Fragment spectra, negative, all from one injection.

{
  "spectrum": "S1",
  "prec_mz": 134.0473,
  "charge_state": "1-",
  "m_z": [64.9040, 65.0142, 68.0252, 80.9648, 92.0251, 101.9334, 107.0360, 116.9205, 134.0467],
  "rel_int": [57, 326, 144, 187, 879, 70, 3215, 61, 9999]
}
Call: [M-H]- of C5H5N5: Adenine, Nc1nc[nH]c2ncnc1-2. Estimated probability 0.95. RT = 48 s CE 35.
Assigned peaks: 134.0467: precursor | 107.0360: C4H3N4- loss of HCN | 92.0251: C4H2N3- loss of CH2N2 | 65.0142: C3HN2- loss of C2H3N3
Possible structures for C5H5N5 [M-H]- (probability): Adenine, Nc1nc[nH]c2ncnc1-2 0.95 | none of these 0.05

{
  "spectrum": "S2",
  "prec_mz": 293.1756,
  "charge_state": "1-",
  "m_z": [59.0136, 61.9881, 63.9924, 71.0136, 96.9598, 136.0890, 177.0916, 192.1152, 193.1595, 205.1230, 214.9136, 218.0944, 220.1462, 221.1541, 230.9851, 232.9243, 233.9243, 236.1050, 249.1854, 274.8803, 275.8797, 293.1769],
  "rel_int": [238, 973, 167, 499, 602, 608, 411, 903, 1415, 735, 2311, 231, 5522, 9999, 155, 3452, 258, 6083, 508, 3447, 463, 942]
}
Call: Likely formula C17H26O4 ([M-H]-, ion C17H25O4-). Likely class: Prenol lipids. Estimated probability 0.98. RT = 42 s CE 35.
Assigned peaks: 293.1769: precursor | 249.1854: C16H25O2- loss of CO2 | 236.1050: C13H16O4-• | 221.1541: C14H21O2- loss of C3H4O2 | 220.1462: C14H20O2-• | 205.1230: C13H17O2- loss of C4H8O2 | 193.1595: C13H21O- | 177.0916: C11H13O2- | 71.0136: C3H3O2-
Possible structures for C17H26O4 [M-H]- (probability): CC(C)(C)C1=CC(O)(CCC(=O)O)C=C(C(C)(C)C)C1=O 0.30 | 2-(3,5-ditert-butyl-4-hydroxyphenoxy)propanoic acid, CC(Oc1cc(C(C)(C)C)c(O)c(C(C)(C)C)c1)C(=O)O 0.04 | CCOC(=O)C1=CC(O)(C(C)(C)C)C(=O)C(C(C)(C)C)=C1 0.03 | none of these 0.63

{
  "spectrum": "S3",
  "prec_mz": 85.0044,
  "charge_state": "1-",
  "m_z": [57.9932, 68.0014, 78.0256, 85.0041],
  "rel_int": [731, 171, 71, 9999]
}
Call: Likely formula C2H2N2O2 ([M-H]-, ion C2HN2O2-). Estimated probability 0.91. RT = 39 s CE 35.
Assigned peaks: 85.0041: precursor | 68.0014: C2N2O-• | 57.9932: CNO2- loss of HCN
Possible structures for C2H2N2O2 [M-H]- (probability): 1-cyano-N-hydroxyformamide, N#CC(=O)NO 0.24 | none of these 0.76

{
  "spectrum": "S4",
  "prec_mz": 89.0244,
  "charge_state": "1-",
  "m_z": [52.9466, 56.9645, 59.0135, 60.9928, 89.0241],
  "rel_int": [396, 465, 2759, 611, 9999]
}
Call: Likely formula C3H6O3 ([M-H]-, ion C3H5O3-). Estimated probability 0.96. RT = 47 s CE 35.
Assigned peaks: 89.0241: precursor | 60.9928: CHO3- loss of C2H4 | 59.0135: C2H3O2- loss of CH2O
Possible structures for C3H6O3 [M-H]- (probability): 3-hydroxypropionic acid, O=C(O)CCO 0.30 | oxetane-2,2-diol, OC1(O)CCO1 0.12 | 2-(hydroxymethyl)oxiran-2-ol, OCC1(O)CO1 0.08 | Methoxyacetic acid, COCC(=O)O 0.08 | none of these 0.42

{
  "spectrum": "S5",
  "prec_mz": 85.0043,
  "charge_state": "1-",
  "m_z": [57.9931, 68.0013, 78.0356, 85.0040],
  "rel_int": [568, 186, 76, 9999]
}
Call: Likely formula C2H2N2O2 ([M-H]-, ion C2HN2O2-). Estimated probability 0.91. RT = 62 s CE 35.
Assigned peaks: 85.0040: precursor | 68.0013: C2N2O-• | 57.9931: CNO2- loss of HCN
Possible structures for C2H2N2O2 [M-H]- (probability): 1-cyano-N-hydroxyformamide, N#CC(=O)NO 0.26 | Furoxan, [O-][n+]1ccno1 0.04 | none of these 0.70

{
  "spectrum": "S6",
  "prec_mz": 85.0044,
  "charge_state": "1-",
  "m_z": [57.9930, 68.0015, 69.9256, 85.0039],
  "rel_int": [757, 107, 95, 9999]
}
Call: Likely formula C2H2N2O2 ([M-H]-, ion C2HN2O2-). Estimated probability 0.93. RT = 35 s CE 35.
Assigned peaks: 85.0039: precursor | 68.0015: C2N2O-• | 57.9930: CNO2- loss of HCN

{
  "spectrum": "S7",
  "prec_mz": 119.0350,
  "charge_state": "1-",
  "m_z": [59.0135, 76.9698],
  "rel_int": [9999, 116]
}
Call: Composition C4H7O4-; not identified further. Estimated probability 1.00. RT = 36 s CE 35.
Assigned peaks: 59.0135: C2H3O2- loss of C2H4O2

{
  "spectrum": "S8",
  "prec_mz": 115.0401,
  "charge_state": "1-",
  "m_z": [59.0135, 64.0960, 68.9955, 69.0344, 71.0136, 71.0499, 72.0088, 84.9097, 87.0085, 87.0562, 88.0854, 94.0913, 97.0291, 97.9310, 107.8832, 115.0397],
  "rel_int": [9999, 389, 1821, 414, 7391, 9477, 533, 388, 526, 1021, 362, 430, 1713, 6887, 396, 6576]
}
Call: Composition C5H7O3-; not identified further. Estimated probability 1.00. RT = 64 s CE 35.
Assigned peaks: 115.0397: precursor | 97.0291: C5H5O2- loss of H2O | 87.0085: C3H3O3- loss of C2H4 | 71.0499: C4H7O- loss of CO2 | 71.0136: C3H3O2- loss of C2H4O | 69.0344: C4H5O- loss of CH2O2 | 59.0135: C2H3O2- loss of C3H4O

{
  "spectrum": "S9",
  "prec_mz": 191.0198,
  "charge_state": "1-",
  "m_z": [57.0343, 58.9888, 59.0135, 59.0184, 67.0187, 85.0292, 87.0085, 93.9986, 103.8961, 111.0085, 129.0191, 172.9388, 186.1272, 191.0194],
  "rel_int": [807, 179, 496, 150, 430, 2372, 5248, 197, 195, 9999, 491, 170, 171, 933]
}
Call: Neutral formula C6H8O7 ([M-H]-); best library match Citric acid, SMILES O=C(O)CC(O)(CC(=O)O)C(=O)O. Compound class: Organic acids and derivatives > Carboxylic acids and derivatives. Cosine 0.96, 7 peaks. RT = 43 s CE 35.
Assigned peaks: 191.0194: precursor | 129.0191: C5H5O4- loss of CH2O3 | 111.0085: C5H3O3- loss of CH4O4 | 87.0085: C3H3O3- | 85.0292: C4H5O2- | 67.0187: C4H3O- | 59.0135: C2H3O2- acetate or sugar cross-ring ion | 57.0343: C3H5O-

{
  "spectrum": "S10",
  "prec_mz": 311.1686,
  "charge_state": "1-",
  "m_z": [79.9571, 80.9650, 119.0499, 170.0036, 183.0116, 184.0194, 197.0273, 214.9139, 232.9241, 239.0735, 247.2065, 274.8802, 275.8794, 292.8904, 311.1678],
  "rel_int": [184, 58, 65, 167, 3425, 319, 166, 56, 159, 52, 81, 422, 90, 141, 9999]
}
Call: Likely formula C17H28O3S ([M-H]-, ion C17H27O3S-). Likely class: Benzene and substituted derivatives. Estimated probability 0.97. RT = 51 s CE 35.
Assigned peaks: 311.1678: precursor | 197.0273: C9H9O3S- | 183.0116: C8H7O3S-
Possible structures for C17H28O3S [M-H]- (probability): 4-undecan-3-ylbenzenesulfonic acid, CCCCCCCCC(CC)c1ccc(S(=O)(=O)O)cc1 0.13 | 4-undecan-6-ylbenzenesulfonic acid, CCCCCC(CCCCC)c1ccc(S(=O)(=O)O)cc1 0.11 | C11-LAS, CCCCCCC(CCCC)c1ccc(S(=O)(=O)O)cc1 0.07 | 4-undecan-2-ylbenzenesulfonic acid, CCCCCCCCCC(C)c1ccc(S(=O)(=O)O)cc1 0.07 | none of these 0.62

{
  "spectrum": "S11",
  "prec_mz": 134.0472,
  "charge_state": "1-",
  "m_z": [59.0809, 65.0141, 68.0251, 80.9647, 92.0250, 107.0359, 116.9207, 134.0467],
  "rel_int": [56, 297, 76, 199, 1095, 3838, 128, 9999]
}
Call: [M-H]- of C5H5N5: Adenine, Nc1nc[nH]c2ncnc1-2. Estimated probability 0.95. RT = 43 s CE 35.
Assigned peaks: 134.0467: precursor | 107.0359: C4H3N4- loss of HCN | 92.0250: C4H2N3- loss of CH2N2 | 65.0141: C3HN2- loss of C2H3N3
Possible structures for C5H5N5 [M-H]- (probability): Adenine, Nc1nc[nH]c2ncnc1-2 0.95 | none of these 0.05

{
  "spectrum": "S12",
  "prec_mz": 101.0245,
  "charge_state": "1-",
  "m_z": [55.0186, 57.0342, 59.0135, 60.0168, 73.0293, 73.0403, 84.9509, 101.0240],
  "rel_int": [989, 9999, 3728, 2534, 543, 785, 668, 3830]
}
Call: Composition C4H5O3-; not identified further. Estimated probability 1.00. RT = 35 s CE 35.
Assigned peaks: 101.0240: precursor | 73.0293: C3H5O2- loss of CO | 59.0135: C2H3O2- loss of C2H2O | 57.0342: C3H5O- loss of CO2 | 55.0186: C3H3O- loss of CH2O2

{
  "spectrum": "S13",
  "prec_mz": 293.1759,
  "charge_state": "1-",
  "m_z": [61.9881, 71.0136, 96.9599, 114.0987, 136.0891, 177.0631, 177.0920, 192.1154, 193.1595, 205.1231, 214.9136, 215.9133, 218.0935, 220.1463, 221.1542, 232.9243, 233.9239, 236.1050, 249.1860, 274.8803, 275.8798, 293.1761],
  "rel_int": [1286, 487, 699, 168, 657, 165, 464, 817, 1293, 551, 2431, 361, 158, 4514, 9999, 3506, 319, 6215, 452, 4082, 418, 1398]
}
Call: Composition C17H25O4-; not identified further. Estimated probability 1.00. RT = 38 s CE 35.
Assigned peaks: 293.1761: precursor | 249.1860: C16H25O2- loss of CO2 | 236.1050: C13H16O4-• | 221.1542: C14H21O2- loss of C3H4O2 | 220.1463: C14H20O2-• | 205.1231: C13H17O2- loss of C4H8O2 | 193.1595: C13H21O- | 177.0920: C11H13O2- | 71.0136: C3H3O2-

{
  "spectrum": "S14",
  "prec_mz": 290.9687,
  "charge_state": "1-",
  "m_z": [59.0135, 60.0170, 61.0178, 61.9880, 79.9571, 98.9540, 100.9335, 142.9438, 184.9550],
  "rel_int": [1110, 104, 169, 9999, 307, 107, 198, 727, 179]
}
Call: No annotation. RT = 80 s CE 35.

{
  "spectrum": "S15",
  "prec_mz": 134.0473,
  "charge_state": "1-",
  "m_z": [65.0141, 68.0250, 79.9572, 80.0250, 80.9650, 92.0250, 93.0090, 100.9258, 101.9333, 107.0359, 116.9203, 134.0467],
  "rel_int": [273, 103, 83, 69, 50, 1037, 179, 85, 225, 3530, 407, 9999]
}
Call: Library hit: Adenine; C5H5N5; [M-H]-; c1nc2c(N)ncnc2[nH]1. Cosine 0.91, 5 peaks. RT = 63 s CE 35.
Assigned peaks: 134.0467: precursor | 107.0359: C4H3N4- loss of HCN | 92.0250: C4H2N3- loss of CH2N2 | 80.0250: C3H2N3- loss of C2H2N2 | 65.0141: C3HN2- loss of C2H3N3

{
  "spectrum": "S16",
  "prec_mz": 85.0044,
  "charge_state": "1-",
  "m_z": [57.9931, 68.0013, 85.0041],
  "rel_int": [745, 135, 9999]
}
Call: Likely formula C2H2N2O2 ([M-H]-, ion C2HN2O2-). Estimated probability 0.99. RT = 57 s CE 35.
Assigned peaks: 85.0041: precursor | 68.0013: C2N2O-• | 57.9931: CNO2- loss of HCN
Possible structures for C2H2N2O2 [M-H]- (probability): 1-cyano-N-hydroxyformamide, N#CC(=O)NO 0.50 | Furoxan, [O-][n+]1ccno1 0.07 | none of these 0.43

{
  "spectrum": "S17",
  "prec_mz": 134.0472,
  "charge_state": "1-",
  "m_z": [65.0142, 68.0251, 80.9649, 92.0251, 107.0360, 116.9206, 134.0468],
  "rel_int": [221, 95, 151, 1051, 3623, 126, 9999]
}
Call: [M-H]- of C5H5N5: Adenine, Nc1nc[nH]c2ncnc1-2. Estimated probability 0.95. RT = 39 s CE 35.
Assigned peaks: 134.0468: precursor | 107.0360: C4H3N4- loss of HCN | 92.0251: C4H2N3- loss of CH2N2 | 65.0142: C3HN2- loss of C2H3N3
Possible structures for C5H5N5 [M-H]- (probability): Adenine, Nc1nc[nH]c2ncnc1-2 0.95 | none of these 0.05

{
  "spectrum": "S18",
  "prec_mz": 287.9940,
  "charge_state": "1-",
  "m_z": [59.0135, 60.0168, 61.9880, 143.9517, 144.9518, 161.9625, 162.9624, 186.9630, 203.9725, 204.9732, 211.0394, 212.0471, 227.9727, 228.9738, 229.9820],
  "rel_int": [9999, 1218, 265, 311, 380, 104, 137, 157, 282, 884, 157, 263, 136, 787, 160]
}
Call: No annotation. RT = 70 s CE 35.

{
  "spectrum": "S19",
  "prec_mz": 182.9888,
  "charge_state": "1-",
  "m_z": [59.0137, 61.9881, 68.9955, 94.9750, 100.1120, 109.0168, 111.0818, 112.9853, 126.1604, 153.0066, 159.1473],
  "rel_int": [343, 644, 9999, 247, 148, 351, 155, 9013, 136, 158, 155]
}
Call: Composition C3HF6O2-; not identified further. Likely class: Organooxygen compounds. Estimated probability 0.99. RT = 37 s CE 35.
Assigned peaks: 112.9853: C2F3O2- loss of CHF3 | 68.9955: CF3-

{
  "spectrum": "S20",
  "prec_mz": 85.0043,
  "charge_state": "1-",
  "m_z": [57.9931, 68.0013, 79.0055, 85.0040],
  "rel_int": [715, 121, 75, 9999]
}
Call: Likely formula C2H2N2O2 ([M-H]-, ion C2HN2O2-). Estimated probability 0.93. RT = 53 s CE 35.
Assigned peaks: 85.0040: precursor | 68.0013: C2N2O-• | 57.9931: CNO2- loss of HCN
Possible structures for C2H2N2O2 [M-H]- (probability): 1-cyano-N-hydroxyformamide, N#CC(=O)NO 0.26 | none of these 0.74

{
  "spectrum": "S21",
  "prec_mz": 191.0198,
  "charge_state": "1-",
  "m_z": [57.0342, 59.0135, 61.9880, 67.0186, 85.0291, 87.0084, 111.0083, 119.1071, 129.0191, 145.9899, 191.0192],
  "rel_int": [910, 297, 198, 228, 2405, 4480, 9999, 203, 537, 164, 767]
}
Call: C6H8O7, seen as [M-H]-. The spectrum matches Citric acid, O=C(O)CC(O)(CC(=O)O)C(=O)O (MSI level 2). Stereochemistry is not determined. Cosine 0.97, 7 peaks. RT = 36 s CE 35.
Assigned peaks: 191.0192: precursor | 129.0191: C5H5O4- loss of CH2O3 | 111.0083: C5H3O3- loss of CH4O4 | 87.0084: C3H3O3- | 85.0291: C4H5O2- | 67.0186: C4H3O- | 59.0135: C2H3O2- acetate or sugar cross-ring ion | 57.0342: C3H5O-

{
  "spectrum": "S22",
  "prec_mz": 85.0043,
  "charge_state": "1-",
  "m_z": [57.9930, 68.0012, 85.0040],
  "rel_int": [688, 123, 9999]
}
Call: Likely formula C2H2N2O2 ([M-H]-, ion C2HN2O2-). Estimated probability 0.99. RT = 48 s CE 35.
Assigned peaks: 85.0040: precursor | 68.0012: C2N2O-• | 57.9930: CNO2- loss of HCN
Possible structures for C2H2N2O2 [M-H]- (probability): 1-cyano-N-hydroxyformamide, N#CC(=O)NO 0.50 | Furoxan, [O-][n+]1ccno1 0.07 | none of these 0.43

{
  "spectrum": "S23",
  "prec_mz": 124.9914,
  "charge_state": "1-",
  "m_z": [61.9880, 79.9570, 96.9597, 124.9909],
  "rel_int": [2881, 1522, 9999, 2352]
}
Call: Composition C2H5O4S-; not identified further. Likely class: Organic sulfuric acids and derivatives. Estimated probability 0.99. RT = 74 s CE 35.
Assigned peaks: 124.9909: precursor | 96.9597: HO4S- loss of C2H4

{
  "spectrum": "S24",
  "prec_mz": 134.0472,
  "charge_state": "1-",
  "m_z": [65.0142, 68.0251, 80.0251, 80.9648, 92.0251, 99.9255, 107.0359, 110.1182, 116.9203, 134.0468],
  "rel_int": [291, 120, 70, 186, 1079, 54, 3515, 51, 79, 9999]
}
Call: Neutral formula C5H5N5 ([M-H]-); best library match Adenine, SMILES c1nc(N)c2nc[nH]c2n1. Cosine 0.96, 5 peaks. RT = 53 s CE 35.
Assigned peaks: 134.0468: precursor | 107.0359: C4H3N4- loss of HCN | 92.0251: C4H2N3- loss of CH2N2 | 80.0251: C3H2N3- loss of C2H2N2 | 65.0142: C3HN2- loss of C2H3N3

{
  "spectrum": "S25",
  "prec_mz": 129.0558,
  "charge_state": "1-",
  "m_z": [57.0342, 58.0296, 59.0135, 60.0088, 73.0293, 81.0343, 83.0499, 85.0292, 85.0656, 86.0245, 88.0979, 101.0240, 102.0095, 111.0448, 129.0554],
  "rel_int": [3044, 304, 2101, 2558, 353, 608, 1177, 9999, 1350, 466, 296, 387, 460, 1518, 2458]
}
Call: Composition C6H9O3-; not identified further. Estimated probability 1.00. RT = 47 s CE 35.
Assigned peaks: 129.0554: precursor | 111.0448: C6H7O2- loss of H2O | 85.0656: C5H9O- loss of CO2 | 85.0292: C4H5O2- loss of C2H4O | 83.0499: C5H7O- loss of CH2O2 | 81.0343: C5H5O- loss of CH4O2 | 59.0135: C2H3O2- loss of C4H6O | 57.0342: C3H5O- loss of C3H4O2

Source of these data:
Organism or sample type: Homo sapiens
Acquired on: Thermo Orbitrap Fusion Lumos Tribrid
Preparation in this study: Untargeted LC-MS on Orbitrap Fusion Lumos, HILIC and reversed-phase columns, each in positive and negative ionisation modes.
Clinical group: leukemia
Material: pre-infusion CD19 CAR-T cells
Method: HILIC negative mode
Sample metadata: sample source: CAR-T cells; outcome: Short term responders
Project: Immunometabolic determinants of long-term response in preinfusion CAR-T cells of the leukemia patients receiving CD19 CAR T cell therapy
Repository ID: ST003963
